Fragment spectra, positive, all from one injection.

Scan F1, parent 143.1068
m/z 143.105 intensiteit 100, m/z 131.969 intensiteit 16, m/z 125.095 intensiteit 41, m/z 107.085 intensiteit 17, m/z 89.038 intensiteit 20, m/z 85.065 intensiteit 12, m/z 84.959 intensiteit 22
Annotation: Ion C8H15O2+, likely [M+H]+ of C8H14O2; structure open. RT = 1.4 min.
Annotated peaks: 85.065 = C5H9O+ (C3H6O lost) | 107.085 = C8H11+ (2 H2O lost) | 125.095 = C8H13O+ (H2O lost) | 143.105 = precursor

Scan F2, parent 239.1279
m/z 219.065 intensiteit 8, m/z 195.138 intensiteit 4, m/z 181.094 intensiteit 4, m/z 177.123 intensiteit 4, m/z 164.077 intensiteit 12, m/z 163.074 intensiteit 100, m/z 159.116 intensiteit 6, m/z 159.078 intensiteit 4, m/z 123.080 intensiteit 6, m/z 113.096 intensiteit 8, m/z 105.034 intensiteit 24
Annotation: Ion C13H19O4+, likely [M+H]+ of C13H18O4; structure open. Class: Benzene and substituted derivatives. RT = 4.0 min.
Annotated peaks: 105.034 = C7H5O+ | 113.096 = C7H13O+ | 123.080 = C8H11O+ | 159.116 = C12H15+ (CH4O4 lost) | 163.074 = C10H11O2+ (C3H8O2 lost)
Possible structures for C13H18O4 [M+H]+ (probability): 1-(2-hydroxypropoxy)propan-2-yl benzoate, CC(O)COCC(C)OC(=O)c1ccccc1 0.30 | 3-(3-hydroxypropoxy)propyl benzoate, O=C(OCCCOCCCO)c1ccccc1 0.12 | 2-(2-hydroxypropoxy)propyl benzoate, CC(O)COC(C)COC(=O)c1ccccc1 0.06 | 1-(1-hydroxypropan-2-yloxy)propan-2-yl benzoate, CC(CO)OCC(C)OC(=O)c1ccccc1 0.06 | 2-(1-hydroxypropan-2-yloxy)propyl benzoate, CC(CO)OC(C)COC(=O)c1ccccc1 0.03 | something else 0.43

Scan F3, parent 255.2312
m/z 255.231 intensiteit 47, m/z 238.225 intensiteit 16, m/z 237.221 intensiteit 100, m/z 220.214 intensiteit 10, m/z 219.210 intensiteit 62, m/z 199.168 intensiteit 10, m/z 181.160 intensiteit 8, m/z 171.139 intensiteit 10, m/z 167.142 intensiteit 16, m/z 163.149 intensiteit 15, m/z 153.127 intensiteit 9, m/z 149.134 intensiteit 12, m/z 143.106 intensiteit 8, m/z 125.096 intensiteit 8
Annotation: Ion formula C16H31O2+; adduct and structure open. RT = 7.2 min.
Annotated peaks: 125.096 = C8H13O+ | 143.106 = C8H15O2+ | 153.127 = C10H17O+ | 167.142 = C11H19O+ (C5H12O lost) | 171.139 = C10H19O2+ (C6H12 lost) | 181.160 = C12H21O+ (C4H10O lost) | 199.168 = C12H23O2+ (C4H8 lost) | 219.210 = C16H27+ (2 H2O lost) | 237.221 = C16H29O+ (H2O lost) | 255.231 = precursor

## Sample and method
Organism or sample type: Homo sapiens
MS platform: maXis
Preparation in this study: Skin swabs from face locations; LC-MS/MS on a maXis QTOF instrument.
Sample metadata: material: facial skin swab; time: end of washout, week 4; treatment: no cleanser (washout, water only)
Title: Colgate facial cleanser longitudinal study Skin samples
